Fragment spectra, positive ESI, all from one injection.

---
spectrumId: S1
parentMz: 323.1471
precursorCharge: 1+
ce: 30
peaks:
- {mz: 61.0377, RelativeIntensity: 4}
- {mz: 81.0698, RelativeIntensity: 5, ann: "C6H9+"}
- {mz: 251.1253, RelativeIntensity: 11, ann: "C12H20NaO4+ (C3H4O2 lost)"}
- {mz: 307.8494, RelativeIntensity: 3}
- {mz: 323.1469, RelativeIntensity: 100, ann: "C15H24NaO6+ precursor"}
ID: Composition C15H24NaO6+; not identified further. Elutes at 5.9 min.
Ranked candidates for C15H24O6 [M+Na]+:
2-[2-(2-prop-2-enoyloxypropoxy)propoxy]propyl prop-2-enoate, C=CC(=O)OCC(C)OCC(C)OCC(C)OC(=O)C=C (0.28)
none of these (0.72)

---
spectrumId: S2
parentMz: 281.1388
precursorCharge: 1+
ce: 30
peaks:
- {mz: 57.0338, RelativeIntensity: 20, ann: "C3H5O+"}
- {mz: 61.0287, RelativeIntensity: 15, ann: "C2H5O2+"}
- {mz: 69.0337, RelativeIntensity: 52, ann: "C4H5O+"}
- {mz: 83.0495, RelativeIntensity: 11, ann: "C5H7O+ (C10H14O4 lost)"}
- {mz: 85.0286, RelativeIntensity: 18, ann: "C4H5O2+ (C11H16O3 lost)"}
- {mz: 91.0393, RelativeIntensity: 10, ann: "C3H7O3+ (C12H14O2 lost)"}
- {mz: 107.0857, RelativeIntensity: 44, ann: "C8H11+ (C7H10O5 lost)"}
- {mz: 111.0438, RelativeIntensity: 10, ann: "C6H7O2+ (C9H14O3 lost)"}
- {mz: 135.0808, RelativeIntensity: 100, ann: "C9H11O+ (C6H10O4 lost)"}
- {mz: 136.0835, RelativeIntensity: 8}
ID: Composition C15H21O5+; not identified further. Elutes at 5.9 min.
Ranked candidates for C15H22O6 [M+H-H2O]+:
Cc1ccc(C2OC(CO)C(O)C(C(O)CO)O2)cc1C (0.27)
Cc1ccc(C2OCC(O)C(C(O)C(O)CO)O2)cc1C (0.09)
Cc1ccc(C2OCC(O)C(C(O)C(O)CO)O2)c(C)c1 (0.07)
none of these (0.57)

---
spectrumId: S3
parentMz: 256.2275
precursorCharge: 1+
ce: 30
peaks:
- {mz: 67.0545, RelativeIntensity: 49, ann: "C5H7+ (C10H23NO2 lost)"}
- {mz: 69.0702, RelativeIntensity: 86, ann: "C5H9+ (C10H21NO2 lost)"}
- {mz: 81.0700, RelativeIntensity: 72, ann: "C6H9+ (C9H21NO2 lost)"}
- {mz: 83.0860, RelativeIntensity: 48, ann: "C6H11+ (C9H19NO2 lost)"}
- {mz: 95.0860, RelativeIntensity: 100, ann: "C7H11+ (C8H19NO2 lost)"}
- {mz: 97.1014, RelativeIntensity: 68, ann: "C7H13+ (C8H17NO2 lost)"}
- {mz: 107.0859, RelativeIntensity: 59, ann: "C8H11+ (C7H19NO2 lost)"}
- {mz: 109.1018, RelativeIntensity: 74, ann: "C8H13+ (C7H17NO2 lost)"}
- {mz: 111.1175, RelativeIntensity: 31, ann: "C8H15+ (C7H15NO2 lost)"}
- {mz: 135.0809, RelativeIntensity: 63, ann: "C9H11O+ (C6H19NO lost)"}
ID: Likely formula C15H26O2 ([M+NH4]+, ion C15H30NO2+). Elutes at 5.9 min.

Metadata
Organism: Thermus thermophilus
Instrument: Thermo Orbitrap Exploris 120
Method: positive ion mode
Material: sterilized milk culture
Group: thermophile
Strain: isolate AR1
Treatment: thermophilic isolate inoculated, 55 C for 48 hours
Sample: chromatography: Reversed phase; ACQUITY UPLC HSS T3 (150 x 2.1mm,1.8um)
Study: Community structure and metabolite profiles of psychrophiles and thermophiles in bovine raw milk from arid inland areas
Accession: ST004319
